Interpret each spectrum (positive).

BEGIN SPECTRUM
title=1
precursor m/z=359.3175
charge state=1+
m/z 81.0689, intensità 5 <C6H9+>
m/z 85.0998, intensità 5 <C6H13+>
m/z 95.0846, intensità 8 <C7H11+>
m/z 97.1016, intensità 9 <C7H13+>
m/z 99.1163, intensità 5 <C7H15+>
m/z 109.1021, intensità 6 <C8H13+>
m/z 123.1192, intensità 5
m/z 127.1501, intensità 3
m/z 137.1323, intensità 6 <C10H17+>
m/z 151.1467, intensità 4
m/z 153.1654, intensità 4
m/z 165.1658, intensità 4
m/z 249.2590, intensità 4 <C18H33+>
m/z 267.2696, intensità 99 <C18H35O+ loss of C3H8O3>
m/z 268.2755, intensità 15
m/z 285.2829, intensità 7
m/z 303.2920, intensità 4
m/z 341.2454, intensità 3
m/z 341.3065, intensità 100 <C21H41O3+ loss of H2O>
m/z 342.3118, intensità 17
m/z 359.3185, intensità 8 <precursor>
END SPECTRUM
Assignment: Ion formula C21H43O4+; adduct and structure open. Class: Glycerolipids. (p = 1.00). It comes off at 624 s.

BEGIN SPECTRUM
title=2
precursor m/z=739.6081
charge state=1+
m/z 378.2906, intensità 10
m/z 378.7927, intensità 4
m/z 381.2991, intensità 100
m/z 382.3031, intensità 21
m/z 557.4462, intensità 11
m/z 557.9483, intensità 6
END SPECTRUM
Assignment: Ion formula C42H84NaO8+; adduct and structure open. (p = 0.97). It comes off at 624 s.

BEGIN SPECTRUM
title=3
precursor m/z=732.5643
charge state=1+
m/z 137.0958, intensità 3
m/z 262.2541, intensità 26 <C18H32N+>
m/z 263.2568, intensità 8
m/z 272.2600, intensità 4
m/z 280.2621, intensità 16 <C18H34NO+>
m/z 298.2744, intensità 13 <C18H36NO2+>
m/z 534.4833, intensità 15 <C34H64NO3+>
m/z 552.4991, intensità 48 <C34H66NO4+>
m/z 553.4993, intensità 15 <C38H65O2+>
m/z 570.5104, intensità 100 <C34H68NO5+>
m/z 571.5150, intensità 30
m/z 732.5646, intensità 7 <precursor>
END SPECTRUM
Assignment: C40H78NO10+; most likely C40H77NO10 as [M+H]+. No structure assigned. Class: Sphingolipids. (p = 0.94). It comes off at 673 s.

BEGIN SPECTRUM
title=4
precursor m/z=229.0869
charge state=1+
m/z 119.9745, intensità 2
m/z 121.0422, intensità 1
m/z 129.9657, intensità 1
m/z 131.0526, intensità 2
m/z 142.0454, intensità 1
m/z 144.0648, intensità 2
m/z 147.0480, intensità 2
m/z 149.0290, intensità 1
m/z 152.0603, intensità 1
m/z 159.0430, intensità 3 <C10H7O2+ loss of C4H6O>
m/z 163.9633, intensità 1
m/z 173.0568, intensità 2
m/z 175.0402, intensità 13 <C10H7O3+ loss of C4H6>
m/z 177.0538, intensità 1 <C10H9O3+ loss of C4H4>
m/z 183.0826, intensità 1
m/z 183.9713, intensità 2
m/z 185.0584, intensità 2 <C12H9O2+ loss of C2H4O>
m/z 186.9487, intensità 2
m/z 186.9742, intensità 2
m/z 187.0379, intensità 2 <C11H7O3+ loss of C3H6>
m/z 197.0661, intensità 1
m/z 199.7694, intensità 1
m/z 201.0597, intensità 1
m/z 202.0574, intensità 2
m/z 205.9959, intensità 1
m/z 208.0699, intensità 2
m/z 211.0753, intensità 1 <C14H11O2+ loss of H2O>
m/z 212.0844, intensità 2
m/z 213.0560, intensità 8 <C13H9O3+ loss of CH4>
m/z 213.0936, intensità 2
m/z 213.1697, intensità 1
m/z 214.0661, intensità 4
m/z 217.0695, intensità 1
m/z 218.0902, intensità 1
m/z 227.0661, intensità 1
m/z 229.0859, intensità 100 <precursor>
END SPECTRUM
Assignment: Ion formula C14H13O3+; adduct and structure open. Class: Coumarins and derivatives. (p = 0.98). It comes off at 642 s.
Structure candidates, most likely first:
Marmesin, CC(C)(O)C1Cc2cc3ccc(=O)oc3cc2O1 as [M+H-H2O]+, p=25%
2-prop-1-en-2-yl-2,3-dihydrofuro[2,3-g]chromen-6-one, C=C(C)C1Cc2cc3oc(=O)ccc3cc2O1 as [M+H]+, p=8%
other, p=67%

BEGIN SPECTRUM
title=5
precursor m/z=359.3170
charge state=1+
m/z 81.0703, intensità 8 <C6H9+>
m/z 83.0848, intensità 9 <C6H11+>
m/z 85.1009, intensità 8 <C6H13+>
m/z 95.0838, intensità 9
m/z 97.1006, intensità 6 <C7H13+>
m/z 99.1171, intensità 4
m/z 109.1037, intensità 13
m/z 111.1196, intensità 6
m/z 123.1168, intensità 5 <C9H15+>
m/z 249.2597, intensità 3
m/z 267.2698, intensità 91 <C18H35O+ loss of C3H8O3>
m/z 268.2728, intensità 15
m/z 285.2792, intensità 10 <C18H37O2+ loss of C3H6O2>
m/z 341.3074, intensità 100 <C21H41O3+ loss of H2O>
m/z 342.3108, intensità 23
m/z 359.3134, intensità 5 <precursor>
END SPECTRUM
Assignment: Ion formula C21H43O4+; adduct and structure open. Class: Glycerolipids. (p = 1.00). It comes off at 622 s.

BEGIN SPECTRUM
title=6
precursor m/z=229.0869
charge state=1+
m/z 121.0325, intensità 1
m/z 129.9771, intensità 1
m/z 131.0451, intensità 2
m/z 131.0841, intensità 3 <C10H11+ loss of C4H2O3>
m/z 142.0770, intensità 2
m/z 145.0876, intensità 1
m/z 147.0446, intensità 2 <C9H7O2+ loss of C5H6O>
m/z 153.0673, intensità 1
m/z 158.0750, intensità 1
m/z 159.0428, intensità 2 <C10H7O2+ loss of C4H6O>
m/z 163.0292, intensità 2
m/z 170.0703, intensità 2
m/z 172.0564, intensità 2
m/z 173.0972, intensità 2 <C12H13O+ loss of C2O2>
m/z 175.0385, intensità 15 <C10H7O3+ loss of C4H6>
m/z 177.0223, intensità 2
m/z 177.0462, intensità 2
m/z 177.9618, intensità 1
m/z 181.9542, intensità 2
m/z 183.0846, intensità 2
m/z 185.0475, intensità 4
m/z 186.9792, intensità 3
m/z 187.0397, intensità 5 <C11H7O3+ loss of C3H6>
m/z 188.0407, intensità 2
m/z 188.0772, intensità 1
m/z 188.8779, intensità 1
m/z 189.0565, intensità 2
m/z 199.0349, intensità 1
m/z 200.0948, intensità 2
m/z 201.0543, intensità 1 <C12H9O3+ loss of C2H4>
m/z 202.0563, intensità 1
m/z 202.1342, intensità 1
m/z 213.0548, intensità 7 <C13H9O3+ loss of CH4>
m/z 214.0602, intensità 11
m/z 227.0721, intensità 3
m/z 229.0869, intensità 100 <precursor>
END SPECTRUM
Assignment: Ion formula C14H13O3+; adduct and structure open. (p = 0.98). It comes off at 643 s.
Structure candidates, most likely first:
Seselin, CC1(C)C=Cc2c(ccc3ccc(=O)oc23)O1 as [M+H]+, p=24%
Marmesin, CC(C)(O)C1Cc2cc3ccc(=O)oc3cc2O1 as [M+H-H2O]+, p=9%
2-prop-1-en-2-yl-2,3-dihydrofuro[2,3-g]chromen-6-one, C=C(C)C1Cc2cc3oc(=O)ccc3cc2O1 as [M+H]+, p=6%
other, p=61%

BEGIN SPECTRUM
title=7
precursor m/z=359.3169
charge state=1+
m/z 75.0436, intensità 10 <C3H7O2+>
m/z 81.0715, intensità 13
m/z 83.0876, intensità 3
m/z 83.9702, intensità 5
m/z 84.0883, intensità 6
m/z 85.1031, intensità 17
m/z 95.0848, intensità 22 <C7H11+>
m/z 97.1023, intensità 17 <C7H13+>
m/z 109.1000, intensità 6 <C8H13+>
m/z 123.1151, intensità 13
m/z 137.1329, intensità 8 <C10H17+>
m/z 138.1339, intensità 5
m/z 139.1488, intensità 6 <C10H19+>
m/z 155.1769, intensità 3
m/z 165.1402, intensità 3
m/z 167.1857, intensità 5
m/z 168.1826, intensità 3
m/z 169.1987, intensità 5
m/z 193.1927, intensità 11
m/z 205.1807, intensità 4
m/z 206.0715, intensità 4
m/z 207.0733, intensità 4
m/z 222.1366, intensità 4
m/z 249.2563, intensità 11 <C18H33+>
m/z 267.2151, intensità 3
m/z 267.2697, intensità 86 <C18H35O+ loss of C3H8O3>
m/z 268.2692, intensità 18
m/z 269.2789, intensità 4
m/z 285.2831, intensità 7
m/z 327.3052, intensità 5
m/z 332.8698, intensità 5
m/z 340.6666, intensità 4
m/z 341.2582, intensità 9
m/z 341.3062, intensità 100 <C21H41O3+ loss of H2O>
m/z 342.3094, intensità 28
m/z 343.3138, intensità 4
END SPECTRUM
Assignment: Ion formula C21H43O4+; adduct and structure open. Class: Glycerolipids. (p = 1.00). It comes off at 621 s.

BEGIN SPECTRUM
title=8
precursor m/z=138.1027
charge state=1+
m/z 83.0648, intensità 8
m/z 96.0820, intensità 23 <C6H10N+ loss of CH2N2>
m/z 115.9609, intensità 13
m/z 138.1021, intensità 100 <precursor>
END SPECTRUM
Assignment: C7H12N3+; most likely C7H11N3 as [M+H]+. No structure assigned. (p = 0.92). It comes off at 804 s.
Structure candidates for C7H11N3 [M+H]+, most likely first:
3,3a,4,5,8,8a-hexahydropyrazolo[3,4-d]azepine, C1=NCCC2CN=NC2C1, p=10%
1,5,7-triazatetracyclo[4.4.0.02,5.07,10]decane, C1CN2C1N1C3CCN3C21, p=5%
2-methyl-3,3a,4,5-tetrahydropyrazolo[1,5-a]pyrazine, CC1=NN2C=CNCC2C1, p=4%
other, p=81%

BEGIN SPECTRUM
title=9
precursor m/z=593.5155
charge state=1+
m/z 93.0703, intensità 4
m/z 96.0899, intensità 5
m/z 97.0996, intensità 4 <C7H13+>
m/z 111.1176, intensità 4 <C8H15+>
m/z 123.0775, intensità 4
m/z 147.1157, intensità 6 <C11H15+>
m/z 162.9042, intensità 4
m/z 165.1261, intensità 4 <C11H17O+>
m/z 186.8773, intensità 5
m/z 197.0732, intensità 5
m/z 203.0879, intensità 4
m/z 226.9559, intensità 4
m/z 239.2371, intensità 12 <C16H31O+>
m/z 246.2233, intensità 5
m/z 263.2344, intensità 25 <C18H31O+>
m/z 264.2346, intensità 4
m/z 309.2869, intensità 5
m/z 310.3119, intensità 9
m/z 313.2165, intensità 8 <C21H29O2+>
m/z 313.2744, intensità 100 <C19H37O3+>
m/z 314.2786, intensità 27
m/z 315.2784, intensità 5
m/z 337.2742, intensità 76 <C21H37O3+>
m/z 338.2812, intensità 18
m/z 339.2792, intensità 4
m/z 373.0818, intensità 6
m/z 402.7534, intensità 5
m/z 497.7410, intensità 7
m/z 569.8146, intensità 5
m/z 575.3810, intensità 6
m/z 575.4514, intensità 6
m/z 575.5045, intensità 55 <C37H67O4+ loss of H2O>
m/z 576.5070, intensità 29
m/z 577.5190, intensità 8
m/z 590.4584, intensità 6
m/z 593.5224, intensità 17
END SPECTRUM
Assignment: C37H69O5+; most likely C37H68O5 as [M+H]+. No structure assigned. Class: Glycerolipids. (p = 0.96). It comes off at 757 s.

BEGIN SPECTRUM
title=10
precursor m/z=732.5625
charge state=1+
m/z 250.2589, intensità 4
m/z 262.2541, intensità 13 <C18H32N+>
m/z 280.2646, intensità 23 <C18H34NO+>
m/z 281.2612, intensità 4
m/z 298.2757, intensità 6 <C18H36NO2+>
m/z 534.4832, intensità 6 <C34H64NO3+>
m/z 552.4993, intensità 40 <C34H66NO4+>
m/z 553.5037, intensità 15
m/z 570.5119, intensità 100 <C34H68NO5+>
m/z 571.5157, intensità 28
m/z 572.5176, intensità 12
m/z 732.5707, intensità 7
END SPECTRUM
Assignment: C40H78NO10+; most likely C40H77NO10 as [M+H]+. No structure assigned. Class: Sphingolipids. (p = 0.95). It comes off at 673 s.

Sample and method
Sample origin: Citrus sinensis
Acquired on: maXis 4G
Study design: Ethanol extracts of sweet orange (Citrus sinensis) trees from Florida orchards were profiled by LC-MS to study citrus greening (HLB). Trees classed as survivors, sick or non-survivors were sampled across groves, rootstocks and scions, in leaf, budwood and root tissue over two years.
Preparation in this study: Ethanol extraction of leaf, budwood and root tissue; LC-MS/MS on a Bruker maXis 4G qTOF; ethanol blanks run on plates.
Strain: Hamlin scion
Genotype: rootstock Swingle
Material: Budwood
Setting: orchard grove
Extract: ethanol
Disease rating: 1
Dataset: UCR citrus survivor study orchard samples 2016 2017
